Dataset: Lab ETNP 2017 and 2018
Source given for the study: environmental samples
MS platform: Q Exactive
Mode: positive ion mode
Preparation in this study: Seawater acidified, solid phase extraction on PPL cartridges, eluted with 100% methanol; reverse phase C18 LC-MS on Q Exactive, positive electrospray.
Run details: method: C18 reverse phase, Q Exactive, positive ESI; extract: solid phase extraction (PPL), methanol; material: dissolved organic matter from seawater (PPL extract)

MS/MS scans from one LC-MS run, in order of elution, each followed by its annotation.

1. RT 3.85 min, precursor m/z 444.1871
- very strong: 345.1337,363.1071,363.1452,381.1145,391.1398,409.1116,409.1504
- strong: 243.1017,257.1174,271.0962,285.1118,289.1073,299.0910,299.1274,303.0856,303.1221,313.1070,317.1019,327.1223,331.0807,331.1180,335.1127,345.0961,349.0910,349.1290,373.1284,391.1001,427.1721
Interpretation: Ion formula C20H30NO10+; adduct and structure open.
Fragment ions: 243.1017 C15H15O3+; 285.1118 C17H17O4+; 299.0910 C17H15O5+; 299.1274 C18H19O4+; 303.1221 C17H19O5+; 313.1070 C18H17O5+; 317.1019 C17H17O6+; 327.1223 C19H19O5+; 331.0807 C17H15O7+; 331.1180 C18H19O6+; 335.1127 C17H19O7+; 345.0961 C18H17O7+ loss of C2H13NO3; 345.1337 C19H21O6+ loss of CH9NO4; 349.0910 C17H17O8+ loss of C3H13NO2; 349.1290 C18H21O7+ loss of C2H9NO3; 363.1071 C18H19O8+ loss of C2H11NO2; 363.1452 C19H23O7+ loss of CH7NO3; 373.1284 C20H21O7+ loss of H9NO3; 391.1398 C20H23O8+ loss of 2 H2O + NH3; 409.1504 C20H25O9+ loss of H2O + NH3

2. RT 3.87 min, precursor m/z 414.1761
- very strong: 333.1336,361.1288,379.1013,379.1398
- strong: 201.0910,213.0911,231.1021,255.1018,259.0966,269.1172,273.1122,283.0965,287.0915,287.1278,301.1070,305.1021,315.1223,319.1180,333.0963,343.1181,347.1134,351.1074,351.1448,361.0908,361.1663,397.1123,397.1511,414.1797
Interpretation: C19H28NO9+; most likely C19H24O9 as [M+NH4]+. No structure assigned.
Fragment ions: 201.0910 C13H13O2+; 213.0911 C14H13O2+; 231.1021 C14H15O3+; 255.1018 C16H15O3+; 269.1172 C17H17O3+; 273.1122 C16H17O4+; 283.0965 C17H15O4+; 287.0915 C16H15O5+; 287.1278 C17H19O4+; 301.1070 C17H17O5+; 305.1021 C16H17O6+; 315.1223 C18H19O5+ loss of CH9NO4; 319.1180 C17H19O6+ loss of C2H9NO3; 333.0963 C17H17O7+ loss of C2H11NO2; 333.1336 C18H21O6+ loss of CH7NO3; 343.1181 C19H19O6+ loss of H9NO3; 347.1134 C18H19O7+ loss of CH9NO2; 351.1074 C17H19O8+ loss of C2H9NO; 351.1448 C18H23O7+ loss of CH5NO2; 361.1288 C19H21O7+ loss of 2 H2O + NH3; 379.1398 C19H23O8+ loss of H2O + NH3; 397.1511 C19H25O9+ loss of NH3; 414.1797 C19H28NO9+ (precursor)

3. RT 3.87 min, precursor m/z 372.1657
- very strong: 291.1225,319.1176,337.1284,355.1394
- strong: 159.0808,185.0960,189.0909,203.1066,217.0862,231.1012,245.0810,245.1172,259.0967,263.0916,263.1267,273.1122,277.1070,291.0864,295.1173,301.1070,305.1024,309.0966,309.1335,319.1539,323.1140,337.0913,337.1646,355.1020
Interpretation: C17H26NO8+; most likely C17H22O8 as [M+NH4]+. No structure assigned.
Fragment ions: 159.0808 C11H11O+; 185.0960 C13H13O+; 189.0909 C12H13O2+; 203.1066 C13H15O2+; 231.1012 C14H15O3+; 245.0810 C14H13O4+; 245.1172 C15H17O3+; 259.0967 C15H15O4+; 263.0916 C14H15O5+; 263.1267 C15H19O4+; 273.1122 C16H17O4+ loss of CH9NO4; 277.1070 C15H17O5+ loss of C2H9NO3; 291.0864 C15H15O6+ loss of C2H11NO2; 291.1225 C16H19O5+ loss of CH7NO3; 295.1173 C15H19O6+ loss of C2H7NO2; 301.1070 C17H17O5+ loss of H9NO3; 305.1024 C16H17O6+ loss of CH9NO2; 309.0966 C15H17O7+ loss of C2H9NO; 309.1335 C16H21O6+ loss of CH5NO2; 319.1176 C17H19O6+ loss of 2 H2O + NH3; 323.1140 C16H19O7+ loss of CH7NO; 337.1284 C17H21O7+ loss of H2O + NH3; 355.1394 C17H23O8+ loss of NH3

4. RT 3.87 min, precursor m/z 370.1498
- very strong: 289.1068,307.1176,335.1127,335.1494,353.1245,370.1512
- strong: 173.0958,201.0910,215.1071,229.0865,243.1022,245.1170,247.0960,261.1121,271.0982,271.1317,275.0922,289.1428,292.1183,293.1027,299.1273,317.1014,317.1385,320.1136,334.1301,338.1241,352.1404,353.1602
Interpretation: Ion formula C17H24NO8+; adduct and structure open.
Fragment ions: 173.0958 C12H13O+; 201.0910 C13H13O2+; 215.1071 C14H15O2+; 229.0865 C14H13O3+; 243.1022 C15H15O3+; 245.1170 C15H17O3+; 247.0960 C14H15O4+; 261.1121 C15H17O4+; 275.0922 C15H15O5+ loss of C2H9NO3; 289.1068 C16H17O5+ loss of CH7NO3; 292.1183 C15H18NO5+ loss of C2H6O3; 293.1027 C15H17O6+ loss of C2H7NO2; 307.1176 C16H19O6+ loss of CH5NO2; 317.1014 C17H17O6+ loss of 2 H2O + NH3; 320.1136 C16H18NO6+ loss of CH6O2; 334.1301 C17H20NO6+ loss of 2 H2O; 335.1127 C17H19O7+ loss of H2O + NH3; 338.1241 C16H20NO7+ loss of CH4O; 352.1404 C17H22NO7+ loss of H2O; 353.1245 C17H21O8+ loss of NH3; 370.1512 C17H24NO8+ (precursor)

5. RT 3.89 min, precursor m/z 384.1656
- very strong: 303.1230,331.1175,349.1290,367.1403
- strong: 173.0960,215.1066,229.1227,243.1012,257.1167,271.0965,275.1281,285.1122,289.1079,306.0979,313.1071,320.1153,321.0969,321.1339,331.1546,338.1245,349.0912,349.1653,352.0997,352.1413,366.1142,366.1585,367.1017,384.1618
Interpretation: C18H26NO8+; most likely C18H22O8 as [M+NH4]+. No structure assigned.
Fragment ions: 173.0960 C12H13O+; 215.1066 C14H15O2+; 229.1227 C15H17O2+; 243.1012 C15H15O3+; 257.1167 C16H17O3+; 271.0965 C16H15O4+; 275.1281 C16H19O4+; 285.1122 C17H17O4+ loss of CH9NO4; 289.1079 C16H17O5+ loss of C2H9NO3; 303.1230 C17H19O5+ loss of CH7NO3; 306.0979 C15H16NO6+ loss of C3H10O2; 313.1071 C18H17O5+ loss of H9NO3; 321.0969 C16H17O7+ loss of C2H9NO; 321.1339 C17H21O6+ loss of CH5NO2; 331.1175 C18H19O6+ loss of 2 H2O + NH3; 338.1245 C16H20NO7+ loss of C2H6O; 349.1290 C18H21O7+ loss of H2O + NH3; 367.1403 C18H23O8+ loss of NH3; 384.1618 C18H26NO8+ (precursor)

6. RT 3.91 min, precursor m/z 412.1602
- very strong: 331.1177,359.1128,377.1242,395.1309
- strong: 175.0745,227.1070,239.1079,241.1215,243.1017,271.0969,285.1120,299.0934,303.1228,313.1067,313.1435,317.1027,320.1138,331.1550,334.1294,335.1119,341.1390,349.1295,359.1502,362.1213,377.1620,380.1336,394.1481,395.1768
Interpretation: Ion formula C19H26NO9+; adduct and structure open.
Fragment ions: 175.0745 C11H11O2+; 227.1070 C15H15O2+; 241.1215 C16H17O2+; 243.1017 C15H15O3+; 271.0969 C16H15O4+; 285.1120 C17H17O4+; 303.1228 C17H19O5+; 313.1067 C18H17O5+ loss of CH9NO4; 317.1027 C17H17O6+ loss of C2H9NO3; 320.1138 C16H18NO6+ loss of C3H8O3; 331.1177 C18H19O6+ loss of CH7NO3; 334.1294 C17H20NO6+ loss of C2H6O3; 335.1119 C17H19O7+ loss of C2H7NO2; 349.1295 C18H21O7+ loss of CH5NO2; 359.1128 C19H19O7+ loss of 2 H2O + NH3; 377.1242 C19H21O8+ loss of H2O + NH3; 380.1336 C18H22NO8+ loss of CH4O; 394.1481 C19H24NO8+ loss of H2O

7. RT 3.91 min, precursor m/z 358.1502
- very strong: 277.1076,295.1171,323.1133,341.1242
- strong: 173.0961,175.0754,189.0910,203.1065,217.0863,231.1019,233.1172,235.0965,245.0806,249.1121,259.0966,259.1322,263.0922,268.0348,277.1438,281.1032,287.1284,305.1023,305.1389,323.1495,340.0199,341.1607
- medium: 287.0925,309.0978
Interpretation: Ion formula C16H24NO8+; adduct and structure open.
Fragment ions: 173.0961 C12H13O+; 175.0754 C11H11O2+; 189.0910 C12H13O2+; 203.1065 C13H15O2+; 217.0863 C13H13O3+; 231.1019 C14H15O3+; 233.1172 C14H17O3+; 235.0965 C13H15O4+; 245.0806 C14H13O4+; 249.1121 C14H17O4+; 259.0966 C15H15O4+ loss of CH9NO4; 263.0922 C14H15O5+ loss of C2H9NO3; 277.1076 C15H17O5+ loss of CH7NO3; 281.1032 C14H17O6+ loss of C2H7NO2; 287.0925 C16H15O5+ loss of H9NO3; 295.1171 C15H19O6+ loss of CH5NO2; 305.1023 C16H17O6+ loss of 2 H2O + NH3; 309.0978 C15H17O7+ loss of CH7NO; 323.1133 C16H19O7+ loss of H2O + NH3; 341.1242 C16H21O8+ loss of NH3

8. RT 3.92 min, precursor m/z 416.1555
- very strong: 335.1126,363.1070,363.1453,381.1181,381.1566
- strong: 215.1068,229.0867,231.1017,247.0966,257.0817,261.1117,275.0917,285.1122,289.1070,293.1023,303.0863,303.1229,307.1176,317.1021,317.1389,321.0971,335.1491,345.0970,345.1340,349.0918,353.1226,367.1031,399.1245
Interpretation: C18H26NO10+; most likely C18H22O10 as [M+NH4]+. No structure assigned.
Fragment ions: 215.1068 C14H15O2+; 231.1017 C14H15O3+; 247.0966 C14H15O4+; 257.0817 C15H13O4+; 261.1117 C15H17O4+; 275.0917 C15H15O5+; 285.1122 C17H17O4+; 289.1070 C16H17O5+; 293.1023 C15H17O6+; 303.0863 C16H15O6+; 303.1229 C17H19O5+; 307.1176 C16H19O6+; 317.1021 C17H17O6+ loss of CH9NO4; 321.0971 C16H17O7+ loss of C2H9NO3; 335.1126 C17H19O7+ loss of CH7NO3; 345.0970 C18H17O7+ loss of H9NO3; 349.0918 C17H17O8+ loss of CH9NO2; 353.1226 C17H21O8+ loss of CH5NO2; 363.1070 C18H19O8+ loss of 2 H2O + NH3; 367.1031 C17H19O9+ loss of CH7NO; 381.1181 C18H21O9+ loss of H2O + NH3

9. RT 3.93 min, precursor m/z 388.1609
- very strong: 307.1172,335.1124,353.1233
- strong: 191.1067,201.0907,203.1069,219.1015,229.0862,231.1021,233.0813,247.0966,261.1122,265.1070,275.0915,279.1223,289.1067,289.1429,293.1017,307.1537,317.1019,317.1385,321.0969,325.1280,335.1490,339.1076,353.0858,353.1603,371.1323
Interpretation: C17H26NO9+; most likely C17H22O9 as [M+NH4]+. No structure assigned. Class: Prenol lipids.
Fragment ions: 191.1067 C12H15O2+; 201.0907 C13H13O2+; 203.1069 C13H15O2+; 219.1015 C13H15O3+; 229.0862 C14H13O3+; 231.1021 C14H15O3+; 247.0966 C14H15O4+; 261.1122 C15H17O4+; 265.1070 C14H17O5+; 275.0915 C15H15O5+; 279.1223 C15H19O5+; 289.1067 C16H17O5+ loss of CH9NO4; 293.1017 C15H17O6+ loss of C2H9NO3; 307.1172 C16H19O6+ loss of CH7NO3; 317.1019 C17H17O6+ loss of H9NO3; 321.0969 C16H17O7+ loss of CH9NO2; 325.1280 C16H21O7+ loss of CH5NO2; 335.1124 C17H19O7+ loss of 2 H2O + NH3; 339.1076 C16H19O8+ loss of CH7NO; 353.1233 C17H21O8+ loss of H2O + NH3; 371.1323 C17H23O9+ loss of NH3

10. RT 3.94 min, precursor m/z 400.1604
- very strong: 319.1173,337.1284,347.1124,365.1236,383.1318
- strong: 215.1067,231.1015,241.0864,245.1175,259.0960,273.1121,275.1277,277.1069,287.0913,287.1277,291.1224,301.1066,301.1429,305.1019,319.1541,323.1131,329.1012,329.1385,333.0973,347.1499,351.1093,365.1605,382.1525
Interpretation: C18H26NO9+; most likely C18H22O9 as [M+NH4]+. No structure assigned.
Fragment ions: 215.1067 C14H15O2+; 231.1015 C14H15O3+; 241.0864 C15H13O3+; 245.1175 C15H17O3+; 259.0960 C15H15O4+; 273.1121 C16H17O4+; 275.1277 C16H19O4+; 277.1069 C15H17O5+; 287.0913 C16H15O5+; 287.1277 C17H19O4+; 291.1224 C16H19O5+; 301.1066 C17H17O5+ loss of CH9NO4; 305.1019 C16H17O6+ loss of C2H9NO3; 319.1173 C17H19O6+ loss of CH7NO3; 323.1131 C16H19O7+ loss of C2H7NO2; 329.1012 C18H17O6+ loss of H9NO3; 333.0973 C17H17O7+ loss of CH9NO2; 337.1284 C17H21O7+ loss of CH5NO2; 347.1124 C18H19O7+ loss of 2 H2O + NH3; 365.1236 C18H21O8+ loss of H2O + NH3

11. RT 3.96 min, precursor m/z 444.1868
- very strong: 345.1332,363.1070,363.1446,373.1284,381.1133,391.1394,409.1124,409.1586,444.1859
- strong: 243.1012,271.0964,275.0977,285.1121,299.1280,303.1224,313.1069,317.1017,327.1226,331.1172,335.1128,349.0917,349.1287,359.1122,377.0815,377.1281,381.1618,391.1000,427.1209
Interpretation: Ion formula C20H30NO10+; adduct and structure open.
Fragment ions: 243.1012 C15H15O3+; 275.0977 C8H19O10+; 285.1121 C17H17O4+; 299.1280 C18H19O4+; 303.1224 C17H19O5+; 313.1069 C18H17O5+; 317.1017 C17H17O6+; 327.1226 C19H19O5+; 331.1172 C18H19O6+; 335.1128 C17H19O7+; 345.1332 C19H21O6+ loss of CH9NO4; 349.0917 C17H17O8+ loss of C3H13NO2; 349.1287 C18H21O7+ loss of C2H9NO3; 359.1122 C19H19O7+ loss of CH11NO3; 363.1070 C18H19O8+ loss of C2H11NO2; 363.1446 C19H23O7+ loss of CH7NO3; 373.1284 C20H21O7+ loss of H9NO3; 391.1394 C20H23O8+ loss of 2 H2O + NH3; 444.1859 C20H30NO10+ (precursor)

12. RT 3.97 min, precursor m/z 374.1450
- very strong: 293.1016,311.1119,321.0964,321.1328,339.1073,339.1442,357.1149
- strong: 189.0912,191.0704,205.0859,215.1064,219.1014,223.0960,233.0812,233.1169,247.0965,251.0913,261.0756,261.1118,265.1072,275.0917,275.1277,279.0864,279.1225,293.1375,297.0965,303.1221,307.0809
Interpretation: C16H24NO9+; most likely C16H20O9 as [M+NH4]+. No structure assigned.
Fragment ions: 189.0912 C12H13O2+; 191.0704 C11H11O3+; 205.0859 C12H13O3+; 215.1064 C14H15O2+; 219.1014 C13H15O3+; 223.0960 C12H15O4+; 233.0812 C13H13O4+; 233.1169 C14H17O3+; 247.0965 C14H15O4+; 251.0913 C13H15O5+; 261.0756 C14H13O5+; 261.1118 C15H17O4+; 265.1072 C14H17O5+; 275.0917 C15H15O5+ loss of CH9NO4; 279.0864 C14H15O6+ loss of C2H9NO3; 279.1225 C15H19O5+ loss of CH5NO4; 293.1016 C15H17O6+ loss of CH7NO3; 297.0965 C14H17O7+ loss of C2H7NO2; 307.0809 C15H15O7+ loss of CH9NO2; 311.1119 C15H19O7+ loss of CH5NO2; 321.0964 C16H17O7+ loss of 2 H2O + NH3; 339.1073 C16H19O8+ loss of H2O + NH3

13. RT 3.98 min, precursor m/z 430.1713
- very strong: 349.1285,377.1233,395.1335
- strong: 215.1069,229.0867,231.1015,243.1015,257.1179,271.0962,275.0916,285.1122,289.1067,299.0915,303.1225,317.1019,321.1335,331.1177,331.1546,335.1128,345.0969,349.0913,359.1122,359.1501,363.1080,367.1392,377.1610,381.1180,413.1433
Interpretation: C19H28NO10+; most likely C19H24O10 as [M+NH4]+. No structure assigned.
Fragment ions: 215.1069 C14H15O2+; 229.0867 C14H13O3+; 231.1015 C14H15O3+; 257.1179 C16H17O3+; 271.0962 C16H15O4+; 285.1122 C17H17O4+; 289.1067 C16H17O5+; 299.0915 C17H15O5+; 303.1225 C17H19O5+; 317.1019 C17H17O6+; 321.1335 C17H21O6+; 331.1177 C18H19O6+ loss of CH9NO4; 335.1128 C17H19O7+ loss of C2H9NO3; 345.0969 C18H17O7+ loss of CH11NO3; 349.0913 C17H17O8+ loss of C2H11NO2; 349.1285 C18H21O7+ loss of CH7NO3; 359.1122 C19H19O7+ loss of H9NO3; 363.1080 C18H19O8+ loss of CH9NO2; 367.1392 C18H23O8+ loss of CH5NO2; 377.1233 C19H21O8+ loss of 2 H2O + NH3; 381.1180 C18H21O9+ loss of CH7NO; 395.1335 C19H23O9+ loss of H2O + NH3; 413.1433 C19H25O10+ loss of NH3

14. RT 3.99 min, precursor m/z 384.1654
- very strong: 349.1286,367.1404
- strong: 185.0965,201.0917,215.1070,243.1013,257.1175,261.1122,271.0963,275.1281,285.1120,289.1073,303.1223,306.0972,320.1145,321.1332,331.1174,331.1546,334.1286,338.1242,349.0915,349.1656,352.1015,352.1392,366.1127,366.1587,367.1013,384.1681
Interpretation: Ion formula C18H26NO8+; adduct and structure open.
Fragment ions: 185.0965 C13H13O+; 201.0917 C13H13O2+; 215.1070 C14H15O2+; 243.1013 C15H15O3+; 257.1175 C16H17O3+; 261.1122 C15H17O4+; 271.0963 C16H15O4+; 275.1281 C16H19O4+; 285.1120 C17H17O4+ loss of CH9NO4; 289.1073 C16H17O5+ loss of C2H9NO3; 303.1223 C17H19O5+ loss of CH7NO3; 306.0972 C15H16NO6+ loss of C3H10O2; 321.1332 C17H21O6+ loss of CH5NO2; 331.1174 C18H19O6+ loss of 2 H2O + NH3; 334.1286 C17H20NO6+ loss of CH6O2; 338.1242 C16H20NO7+ loss of C2H6O; 349.1286 C18H21O7+ loss of H2O + NH3; 352.1392 C17H22NO7+ loss of CH4O; 367.1404 C18H23O8+ loss of NH3; 384.1681 C18H26NO8+ (precursor)

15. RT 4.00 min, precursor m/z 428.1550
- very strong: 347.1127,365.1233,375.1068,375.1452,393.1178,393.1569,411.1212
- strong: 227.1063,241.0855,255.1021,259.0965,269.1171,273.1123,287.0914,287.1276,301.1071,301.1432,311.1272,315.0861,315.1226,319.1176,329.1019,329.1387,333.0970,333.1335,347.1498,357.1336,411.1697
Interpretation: C19H26NO10+; most likely C19H22O10 as [M+NH4]+. No structure assigned.
Fragment ions: 227.1063 C15H15O2+; 255.1021 C16H15O3+; 259.0965 C15H15O4+; 269.1171 C17H17O3+; 273.1123 C16H17O4+; 287.0914 C16H15O5+; 287.1276 C17H19O4+; 301.1071 C17H17O5+; 301.1432 C18H21O4+; 315.0861 C17H15O6+; 315.1226 C18H19O5+; 319.1176 C17H19O6+; 329.1019 C18H17O6+ loss of CH9NO4; 333.0970 C17H17O7+ loss of C2H9NO3; 333.1335 C18H21O6+ loss of CH5NO4; 347.1127 C18H19O7+ loss of CH7NO3; 365.1233 C18H21O8+ loss of CH5NO2; 375.1068 C19H19O8+ loss of 2 H2O + NH3; 393.1178 C19H21O9+ loss of H2O + NH3

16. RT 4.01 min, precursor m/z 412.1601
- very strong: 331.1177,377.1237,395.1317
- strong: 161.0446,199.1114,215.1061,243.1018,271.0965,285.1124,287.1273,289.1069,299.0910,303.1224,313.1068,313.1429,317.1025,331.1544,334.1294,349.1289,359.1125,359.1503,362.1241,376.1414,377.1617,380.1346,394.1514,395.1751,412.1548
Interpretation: Ion formula C19H26NO9+; adduct and structure open.
Fragment ions: 161.0446 C6H9O5+; 199.1114 C14H15O+; 215.1061 C14H15O2+; 243.1018 C15H15O3+; 271.0965 C16H15O4+; 285.1124 C17H17O4+; 287.1273 C17H19O4+; 289.1069 C16H17O5+; 299.0910 C17H15O5+; 303.1224 C17H19O5+; 313.1068 C18H17O5+ loss of CH9NO4; 317.1025 C17H17O6+ loss of C2H9NO3; 331.1177 C18H19O6+ loss of CH7NO3; 334.1294 C17H20NO6+ loss of C2H6O3; 349.1289 C18H21O7+ loss of CH5NO2; 359.1125 C19H19O7+ loss of 2 H2O + NH3; 362.1241 C18H20NO7+ loss of CH6O2; 377.1237 C19H21O8+ loss of H2O + NH3; 380.1346 C18H22NO8+ loss of CH4O; 394.1514 C19H24NO8+ loss of H2O

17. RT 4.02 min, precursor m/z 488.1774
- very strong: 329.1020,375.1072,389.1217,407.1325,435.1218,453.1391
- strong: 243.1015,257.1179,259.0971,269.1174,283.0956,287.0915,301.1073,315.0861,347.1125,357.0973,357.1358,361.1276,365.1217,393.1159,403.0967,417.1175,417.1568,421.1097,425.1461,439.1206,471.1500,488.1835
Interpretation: Ion formula C21H30NO12+; adduct and structure open.
Fragment ions: 243.1015 C15H15O3+; 257.1179 C16H17O3+; 259.0971 C15H15O4+; 329.1020 C18H17O6+; 347.1125 C18H19O7+; 357.0973 C19H17O7+; 361.1276 C19H21O7+; 365.1217 C18H21O8+; 375.1072 C19H19O8+; 389.1217 C20H21O8+ loss of CH9NO4; 407.1325 C20H23O9+ loss of CH7NO3; 417.1175 C21H21O9+ loss of H9NO3; 425.1461 C20H25O10+ loss of CH5NO2; 453.1391 C21H25O11+ loss of H2O + NH3; 471.1500 C21H27O12+ loss of NH3

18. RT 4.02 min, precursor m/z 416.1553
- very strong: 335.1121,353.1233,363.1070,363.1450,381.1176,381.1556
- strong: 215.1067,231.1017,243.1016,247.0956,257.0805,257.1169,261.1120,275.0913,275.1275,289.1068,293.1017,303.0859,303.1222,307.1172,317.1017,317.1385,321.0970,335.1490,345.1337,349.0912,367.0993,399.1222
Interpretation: C18H26NO10+; most likely C18H22O10 as [M+NH4]+. No structure assigned.
Fragment ions: 215.1067 C14H15O2+; 231.1017 C14H15O3+; 243.1016 C15H15O3+; 247.0956 C14H15O4+; 257.0805 C15H13O4+; 257.1169 C16H17O3+; 261.1120 C15H17O4+; 275.0913 C15H15O5+; 275.1275 C16H19O4+; 289.1068 C16H17O5+; 293.1017 C15H17O6+; 303.0859 C16H15O6+; 303.1222 C17H19O5+; 307.1172 C16H19O6+; 317.1017 C17H17O6+ loss of CH9NO4; 321.0970 C16H17O7+ loss of C2H9NO3; 335.1121 C17H19O7+ loss of CH7NO3; 349.0912 C17H17O8+ loss of CH9NO2; 353.1233 C17H21O8+ loss of CH5NO2; 363.1070 C18H19O8+ loss of 2 H2O + NH3; 381.1176 C18H21O9+ loss of H2O + NH3

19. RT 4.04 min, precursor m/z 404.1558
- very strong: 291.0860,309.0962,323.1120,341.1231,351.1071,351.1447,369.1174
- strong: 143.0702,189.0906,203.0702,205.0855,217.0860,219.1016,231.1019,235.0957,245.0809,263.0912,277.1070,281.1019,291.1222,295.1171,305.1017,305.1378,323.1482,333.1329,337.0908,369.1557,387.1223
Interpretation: C17H26NO10+; most likely C17H22O10 as [M+NH4]+. No structure assigned.
Fragment ions: 143.0702 C7H11O3+; 189.0906 C12H13O2+; 203.0702 C12H11O3+; 205.0855 C12H13O3+; 217.0860 C13H13O3+; 219.1016 C13H15O3+; 231.1019 C14H15O3+; 235.0957 C13H15O4+; 245.0809 C14H13O4+; 263.0912 C14H15O5+; 277.1070 C15H17O5+; 281.1019 C14H17O6+; 291.0860 C15H15O6+; 291.1222 C16H19O5+; 295.1171 C15H19O6+; 305.1017 C16H17O6+ loss of CH9NO4; 309.0962 C15H17O7+ loss of C2H9NO3; 323.1120 C16H19O7+ loss of CH7NO3; 337.0908 C16H17O8+ loss of CH9NO2; 341.1231 C16H21O8+ loss of CH5NO2; 351.1071 C17H19O8+ loss of 2 H2O + NH3; 369.1174 C17H21O9+ loss of H2O + NH3

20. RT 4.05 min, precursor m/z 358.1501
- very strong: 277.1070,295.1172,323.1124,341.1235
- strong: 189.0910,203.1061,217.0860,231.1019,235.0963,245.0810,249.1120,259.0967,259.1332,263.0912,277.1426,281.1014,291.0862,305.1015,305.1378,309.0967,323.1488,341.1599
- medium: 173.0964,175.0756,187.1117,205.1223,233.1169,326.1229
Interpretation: Ion formula C16H24NO8+; adduct and structure open.
Fragment ions: 173.0964 C12H13O+; 175.0756 C11H11O2+; 187.1117 C13H15O+; 189.0910 C12H13O2+; 203.1061 C13H15O2+; 205.1223 C13H17O2+; 217.0860 C13H13O3+; 231.1019 C14H15O3+; 233.1169 C14H17O3+; 235.0963 C13H15O4+; 245.0810 C14H13O4+; 249.1120 C14H17O4+; 259.0967 C15H15O4+ loss of CH9NO4; 263.0912 C14H15O5+ loss of C2H9NO3; 277.1070 C15H17O5+ loss of CH7NO3; 281.1014 C14H17O6+ loss of C2H7NO2; 291.0862 C15H15O6+ loss of CH9NO2; 295.1172 C15H19O6+ loss of CH5NO2; 305.1015 C16H17O6+ loss of 2 H2O + NH3; 309.0967 C15H17O7+ loss of CH7NO; 323.1124 C16H19O7+ loss of H2O + NH3; 326.1229 C15H20NO7+ loss of CH4O; 341.1235 C16H21O8+ loss of NH3
